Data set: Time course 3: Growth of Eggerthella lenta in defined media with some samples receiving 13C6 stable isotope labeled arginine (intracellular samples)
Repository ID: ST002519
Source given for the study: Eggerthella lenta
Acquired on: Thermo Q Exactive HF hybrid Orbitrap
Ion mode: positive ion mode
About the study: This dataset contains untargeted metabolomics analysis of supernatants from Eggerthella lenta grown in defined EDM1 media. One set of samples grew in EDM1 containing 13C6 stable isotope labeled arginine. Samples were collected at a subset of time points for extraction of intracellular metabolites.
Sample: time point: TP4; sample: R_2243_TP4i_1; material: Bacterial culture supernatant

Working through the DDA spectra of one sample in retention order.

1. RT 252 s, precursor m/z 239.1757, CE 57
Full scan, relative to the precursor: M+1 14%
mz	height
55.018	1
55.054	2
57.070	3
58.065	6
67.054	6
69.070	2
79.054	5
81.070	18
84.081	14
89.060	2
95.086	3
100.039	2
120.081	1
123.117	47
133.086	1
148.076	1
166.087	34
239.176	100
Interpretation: Ion formula C13H23N2O2+; adduct and structure open.
Peak formulas, by exact mass: 55.054 C4H7+ | 57.070 C4H9+ | 58.065 C3H8N+ | 67.054 C5H7+ | 79.054 C6H7+ | 81.070 C6H9+ | 84.081 C5H10N+ | 95.086 C7H11+ | 100.039 C4H6NO2+ | 123.117 C9H15+ | 166.087 C9H12NO2+ | 239.176 precursor

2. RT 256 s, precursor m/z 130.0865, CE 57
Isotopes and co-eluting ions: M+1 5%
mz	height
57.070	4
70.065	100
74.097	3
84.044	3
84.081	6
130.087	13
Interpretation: Ion formula C6H12NO2+; adduct and structure open.
Peak formulas, by exact mass: 57.070 C4H9+ | 70.065 C4H8N+ | 84.081 C5H10N+ | 130.087 precursor
Ranked candidates for C6H11NO2 [M+H]+: O=C(O)CC1CCCN1 (0.11) | something else (0.89)

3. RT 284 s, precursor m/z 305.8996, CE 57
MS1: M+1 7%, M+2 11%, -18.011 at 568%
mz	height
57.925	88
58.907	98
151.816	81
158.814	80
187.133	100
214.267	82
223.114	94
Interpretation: No annotation.

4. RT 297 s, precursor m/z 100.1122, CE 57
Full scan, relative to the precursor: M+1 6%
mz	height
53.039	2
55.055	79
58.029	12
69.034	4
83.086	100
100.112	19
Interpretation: C6H13N, seen as [M+H]+. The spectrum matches Cyclohexylamine, NC1CCCCC1 (MSI level 2). Compound class: Organonitrogen compounds.
Peak formulas, by exact mass: 55.055 C4H7+ | 83.086 C6H11+ | 100.112 precursor

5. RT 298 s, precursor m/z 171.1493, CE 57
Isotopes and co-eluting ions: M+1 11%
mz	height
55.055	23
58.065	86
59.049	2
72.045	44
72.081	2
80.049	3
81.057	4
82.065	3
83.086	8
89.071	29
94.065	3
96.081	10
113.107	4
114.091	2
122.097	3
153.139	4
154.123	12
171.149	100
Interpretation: Ion C9H19N2O+, likely [M+H]+ of C9H18N2O; structure open.
Peak formulas, by exact mass: 55.055 C4H7+ | 58.065 C3H8N+ | 72.045 C3H6NO+ | 82.065 C5H8N+ | 83.086 C6H11+ | 89.071 C3H9N2O+ | 96.081 C6H10N+ | 113.107 C6H13N2+ | 153.139 C9H17N2+ | 154.123 C9H16NO+ | 171.149 precursor
Ranked candidates for C9H18N2O [M+H]+: CC1(C)CC(=NO)CC(C)(C)N1 (0.10) | something else (0.90)

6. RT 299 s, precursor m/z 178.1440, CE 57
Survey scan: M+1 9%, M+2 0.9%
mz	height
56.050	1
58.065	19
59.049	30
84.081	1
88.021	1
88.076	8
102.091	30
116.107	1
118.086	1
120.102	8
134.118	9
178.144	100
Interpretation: Ion formula C8H20NO3+; adduct and structure open.
Peak formulas, by exact mass: 58.065 C3H8N+ | 59.049 C3H7O+ | 88.076 C4H10NO+ | 102.091 C5H12NO+ | 120.102 C5H14NO2+ | 134.118 C6H16NO2+ | 178.144 precursor

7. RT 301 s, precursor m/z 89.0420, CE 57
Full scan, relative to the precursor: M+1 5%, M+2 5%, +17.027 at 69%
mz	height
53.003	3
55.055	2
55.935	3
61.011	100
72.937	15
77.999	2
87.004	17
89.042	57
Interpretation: Ion formula C4H9S+; adduct and structure open. This ion alone may not settle the call.
Peak formulas, by exact mass: 61.011 C2H5S+ | 89.042 precursor

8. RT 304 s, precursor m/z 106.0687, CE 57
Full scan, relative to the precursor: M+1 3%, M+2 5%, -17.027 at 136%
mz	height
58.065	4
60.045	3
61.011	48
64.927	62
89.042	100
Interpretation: Ion formula C4H12NS+; adduct and structure open. Likely class: Thioethers.
Peak formulas, by exact mass: 58.065 C3H8N+ | 61.011 C2H5S+ | 89.042 C4H9S+

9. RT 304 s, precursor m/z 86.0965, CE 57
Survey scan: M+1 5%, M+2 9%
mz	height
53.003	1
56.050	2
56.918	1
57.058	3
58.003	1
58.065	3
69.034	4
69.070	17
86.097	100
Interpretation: Ion formula C5H12N+; adduct and structure open.
Peak formulas, by exact mass: 56.050 C3H6N+ | 58.065 C3H8N+ | 69.070 C5H9+ | 86.097 precursor

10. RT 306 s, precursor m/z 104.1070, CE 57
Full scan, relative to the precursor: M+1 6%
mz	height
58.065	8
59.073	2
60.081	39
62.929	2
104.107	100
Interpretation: C5H14NO, seen as [M]+; assigned to Choline, C[N+](C)(C)CCO.
Peak formulas, by exact mass: 58.065 C3H8N+ dimethyliminium | 60.081 C3H10N+ protonated trimethylamine | 104.107 precursor
Ranked candidates for C5H14NO [M]+: Choline, C[N+](C)(C)CCO (0.93) | something else (0.07)

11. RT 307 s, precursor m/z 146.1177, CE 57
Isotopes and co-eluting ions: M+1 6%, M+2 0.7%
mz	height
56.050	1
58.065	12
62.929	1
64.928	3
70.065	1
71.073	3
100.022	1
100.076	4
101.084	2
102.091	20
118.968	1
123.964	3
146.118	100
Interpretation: Ion formula C7H16NO2+; adduct and structure open.
Peak formulas, by exact mass: 58.065 C3H8N+ | 100.076 C5H10NO+ | 102.091 C5H12NO+ | 146.118 precursor

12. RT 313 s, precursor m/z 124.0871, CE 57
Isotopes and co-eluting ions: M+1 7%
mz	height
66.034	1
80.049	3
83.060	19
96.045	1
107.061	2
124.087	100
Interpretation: Ion formula C6H10N3+; adduct and structure open.
Peak formulas, by exact mass: 66.034 C4H4N+ | 80.049 C5H6N+ | 83.060 C4H7N2+ | 107.061 C6H7N2+ | 124.087 precursor

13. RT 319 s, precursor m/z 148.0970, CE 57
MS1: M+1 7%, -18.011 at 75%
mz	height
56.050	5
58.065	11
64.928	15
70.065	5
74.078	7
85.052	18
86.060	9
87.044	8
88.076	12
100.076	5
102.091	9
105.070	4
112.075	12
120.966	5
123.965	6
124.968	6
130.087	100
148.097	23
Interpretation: Ion formula C6H14NO3+; adduct and structure open.
Peak formulas, by exact mass: 56.050 C3H6N+ | 58.065 C3H8N+ | 70.065 C4H8N+ | 86.060 C4H8NO+ | 87.044 C4H7O2+ | 88.076 C4H10NO+ | 100.076 C5H10NO+ | 102.091 C5H12NO+ | 112.075 C6H10NO+ | 130.087 C6H12NO2+ | 148.097 precursor

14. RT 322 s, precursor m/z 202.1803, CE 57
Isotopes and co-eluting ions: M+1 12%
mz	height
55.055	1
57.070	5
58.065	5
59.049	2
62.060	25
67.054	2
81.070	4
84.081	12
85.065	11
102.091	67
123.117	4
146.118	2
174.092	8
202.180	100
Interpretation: [M+H]+ of 4-Hydroxy-1-(2-hydroxyethyl)-2,2,6,6-tetramethylpiperidine (C11H23NO2); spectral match. CC1(C)CC(O)CC(C)(C)N1CCO.
Peak formulas, by exact mass: 55.055 C4H7+ | 57.070 C4H9+ | 58.065 C3H8N+ | 59.049 C3H7O+ | 62.060 C2H8NO+ | 67.054 C5H7+ | 81.070 C6H9+ | 84.081 C5H10N+ tetrahydropyridinium (piperidine type) | 85.065 C5H9O+ | 102.091 C5H12NO+ | 123.117 C9H15+ | 146.118 C7H16NO2+ | 202.180 precursor

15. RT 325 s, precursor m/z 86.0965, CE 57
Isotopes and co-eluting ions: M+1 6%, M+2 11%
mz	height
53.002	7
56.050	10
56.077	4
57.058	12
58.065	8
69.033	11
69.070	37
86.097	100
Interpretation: Ion formula C5H12N+; adduct and structure open.
Peak formulas, by exact mass: 56.050 C3H6N+ | 58.065 C3H8N+ | 69.070 C5H9+ | 86.097 precursor

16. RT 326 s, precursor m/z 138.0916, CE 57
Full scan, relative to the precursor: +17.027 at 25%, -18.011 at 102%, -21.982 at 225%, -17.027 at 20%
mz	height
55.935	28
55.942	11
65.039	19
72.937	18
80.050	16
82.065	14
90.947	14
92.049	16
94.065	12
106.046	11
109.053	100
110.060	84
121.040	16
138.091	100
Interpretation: Ion C8H12NO+, likely [M+H]+ of C8H11NO; structure open.
Peak formulas, by exact mass: 65.039 C5H5+ | 80.050 C5H6N+ | 82.065 C5H8N+ | 92.049 C6H6N+ | 94.065 C6H8N+ | 109.053 C6H7NO+• | 110.060 C6H8NO+ | 138.091 precursor

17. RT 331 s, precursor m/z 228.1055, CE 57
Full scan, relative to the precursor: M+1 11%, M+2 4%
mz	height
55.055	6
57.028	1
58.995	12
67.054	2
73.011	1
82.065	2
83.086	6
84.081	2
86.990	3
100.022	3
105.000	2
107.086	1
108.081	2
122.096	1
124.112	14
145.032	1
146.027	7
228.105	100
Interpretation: Ion C11H18NO2S+, likely [M+H]+ of C11H17NO2S; structure open. Likely class: Carboxylic acids and derivatives.
Peak formulas, by exact mass: 55.055 C4H7+ | 58.995 C2H3S+ | 67.054 C5H7+ | 73.011 C3H5S+ | 82.065 C5H8N+ | 83.086 C6H11+ | 84.081 C5H10N+ | 86.990 C3H3OS+ | 100.022 C4H6NS+ | 105.000 C3H5O2S+ | 107.086 C8H11+ | 108.081 C7H10N+ | 122.096 C8H12N+ | 124.112 C8H14N+ | 145.032 C6H9O2S+ | 146.027 C5H8NO2S+ | 228.105 precursor

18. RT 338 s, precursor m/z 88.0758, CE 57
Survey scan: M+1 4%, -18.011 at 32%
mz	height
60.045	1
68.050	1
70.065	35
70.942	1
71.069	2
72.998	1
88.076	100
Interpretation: Ion C4H10NO+, likely [M+H]+ of C4H9NO; structure open.
Peak formulas, by exact mass: 60.045 C2H6NO+ | 70.065 C4H8N+ | 88.076 precursor
Ranked candidates for C4H9NO [M+H]+: 4-Aminobutanal, NCCCC=O (0.13) | something else (0.87)

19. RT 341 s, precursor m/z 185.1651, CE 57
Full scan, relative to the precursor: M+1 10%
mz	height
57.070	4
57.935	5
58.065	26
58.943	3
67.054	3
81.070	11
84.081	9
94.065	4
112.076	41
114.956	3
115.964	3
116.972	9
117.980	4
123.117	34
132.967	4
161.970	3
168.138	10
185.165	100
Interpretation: Ion formula C10H21N2O+; adduct and structure open.
Peak formulas, by exact mass: 57.070 C4H9+ | 58.065 C3H8N+ | 67.054 C5H7+ | 81.070 C6H9+ | 84.081 C5H10N+ | 94.065 C6H8N+ | 112.076 C6H10NO+ | 123.117 C9H15+ | 168.138 C10H18NO+ | 185.165 precursor

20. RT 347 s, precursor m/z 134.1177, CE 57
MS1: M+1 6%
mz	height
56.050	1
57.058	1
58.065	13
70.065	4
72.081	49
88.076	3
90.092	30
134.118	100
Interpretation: Ion formula C6H16NO2+; adduct and structure open. Likely class: Organonitrogen compounds.
Peak formulas, by exact mass: 58.065 C3H8N+ | 70.065 C4H8N+ | 72.081 C4H10N+ | 88.076 C4H10NO+ | 90.092 C4H12NO+ | 134.118 precursor

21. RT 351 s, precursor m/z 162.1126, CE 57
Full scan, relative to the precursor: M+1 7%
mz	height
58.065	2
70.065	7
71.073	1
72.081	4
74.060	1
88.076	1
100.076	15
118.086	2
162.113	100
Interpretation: Ion formula C7H16NO3+; adduct and structure open.
Peak formulas, by exact mass: 58.065 C3H8N+ | 70.065 C4H8N+ | 72.081 C4H10N+ | 100.076 C5H10NO+ | 118.086 C5H12NO2+ | 162.113 precursor

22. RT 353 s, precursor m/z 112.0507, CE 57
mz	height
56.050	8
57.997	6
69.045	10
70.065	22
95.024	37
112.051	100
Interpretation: Ion C4H6N3O+, likely [M+H]+ of C4H5N3O; structure open.
Peak formulas, by exact mass: 56.050 C3H6N+ | 69.045 C3H5N2+ | 95.024 C4H3N2O+ | 112.051 precursor
Ranked candidates for C4H5N3O [M+H]+: Cytosine, N=c1ccnc(O)[nH]1 (0.41) | Imexon, NC1=NC(=O)N2CC12 (0.04) | something else (0.55)

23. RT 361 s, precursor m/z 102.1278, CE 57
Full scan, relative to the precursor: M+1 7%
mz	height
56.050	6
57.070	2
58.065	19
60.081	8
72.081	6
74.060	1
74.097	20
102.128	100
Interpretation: Ion formula C6H16N+; adduct and structure open. Likely class: Organonitrogen compounds.
Peak formulas, by exact mass: 57.070 C4H9+ | 58.065 C3H8N+ | 60.081 C3H10N+ | 72.081 C4H10N+ | 74.097 C4H12N+ | 102.128 precursor

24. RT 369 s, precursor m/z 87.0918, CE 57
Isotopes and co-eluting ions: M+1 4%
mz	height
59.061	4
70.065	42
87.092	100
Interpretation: Ion C4H11N2+, likely [M+H]+ of C4H10N2; structure open.
Peak formulas, by exact mass: 59.061 C2H7N2+ | 70.065 C4H8N+ | 87.092 precursor
Ranked candidates for C4H10N2 [M+H]+: Piperazine, C1CNCCN1 (0.35) | pyrrolidin-3-amine, NC1CCNC1 (0.20) | something else (0.45)

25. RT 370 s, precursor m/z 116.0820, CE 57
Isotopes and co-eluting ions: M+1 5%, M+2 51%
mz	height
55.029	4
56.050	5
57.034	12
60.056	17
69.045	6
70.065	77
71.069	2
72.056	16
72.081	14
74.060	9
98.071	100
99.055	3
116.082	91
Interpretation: Ion C4H10N3O+, likely [M+H]+ of C4H9N3O; structure open.
Peak formulas, by exact mass: 56.050 C3H6N+ | 57.034 C3H5O+ | 69.045 C3H5N2+ | 74.060 C3H8NO+ | 98.071 C4H8N3+ | 116.082 precursor
Ranked candidates for C4H9N3O [M+H]+: 2-amino-1,4,5,6-tetrahydropyrimidin-6-ol, NC1=NCCC(O)N1 (0.34) | 2-(3-oxopropyl)guanidine, NC(N)=NCCC=O (0.04) | something else (0.62)

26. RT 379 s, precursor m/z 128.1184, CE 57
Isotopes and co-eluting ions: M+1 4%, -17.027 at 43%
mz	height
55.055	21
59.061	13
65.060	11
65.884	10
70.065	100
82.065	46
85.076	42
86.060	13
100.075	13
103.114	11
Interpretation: Ion formula C6H14N3+; adduct and structure open.
Peak formulas, by exact mass: 55.055 C4H7+ | 59.061 C2H7N2+ | 70.065 C4H8N+ | 82.065 C5H8N+ | 85.076 C4H9N2+

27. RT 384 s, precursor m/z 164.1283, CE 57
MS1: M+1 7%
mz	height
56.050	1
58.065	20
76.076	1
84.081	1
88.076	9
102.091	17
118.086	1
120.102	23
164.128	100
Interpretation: Ion formula C7H18NO3+; adduct and structure open. Likely class: Organonitrogen compounds.
Peak formulas, by exact mass: 56.050 C3H6N+ | 58.065 C3H8N+ | 88.076 C4H10NO+ | 102.091 C5H12NO+ | 120.102 C5H14NO2+ | 164.128 precursor

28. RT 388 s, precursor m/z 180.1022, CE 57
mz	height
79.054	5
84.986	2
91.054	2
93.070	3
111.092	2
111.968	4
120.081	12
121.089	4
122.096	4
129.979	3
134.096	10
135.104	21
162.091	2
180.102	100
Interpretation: Ion formula C10H14NO2+; adduct and structure open.
Peak formulas, by exact mass: 79.054 C6H7+ | 91.054 C7H7+ | 93.070 C7H9+ | 120.081 C8H10N+ | 121.089 C8H11N+• | 122.096 C8H12N+ | 134.096 C9H12N+ | 135.104 C9H13N+• | 162.091 C10H12NO+ | 180.102 precursor
Ranked candidates for C10H14NO2 [M]+: 2-(2,4,6-trimethylpyridin-1-ium-1-yl)acetic acid, Cc1cc(C)[n+](CC(=O)O)c(C)c1 (0.30) | something else (0.70)

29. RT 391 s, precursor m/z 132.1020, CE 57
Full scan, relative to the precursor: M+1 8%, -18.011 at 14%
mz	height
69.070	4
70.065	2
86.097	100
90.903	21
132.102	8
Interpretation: Ion formula C6H14NO2+; adduct and structure open. Likely class: Carboxylic acids and derivatives.
Peak formulas, by exact mass: 69.070 C5H9+ | 86.097 C5H12N+ | 132.102 precursor
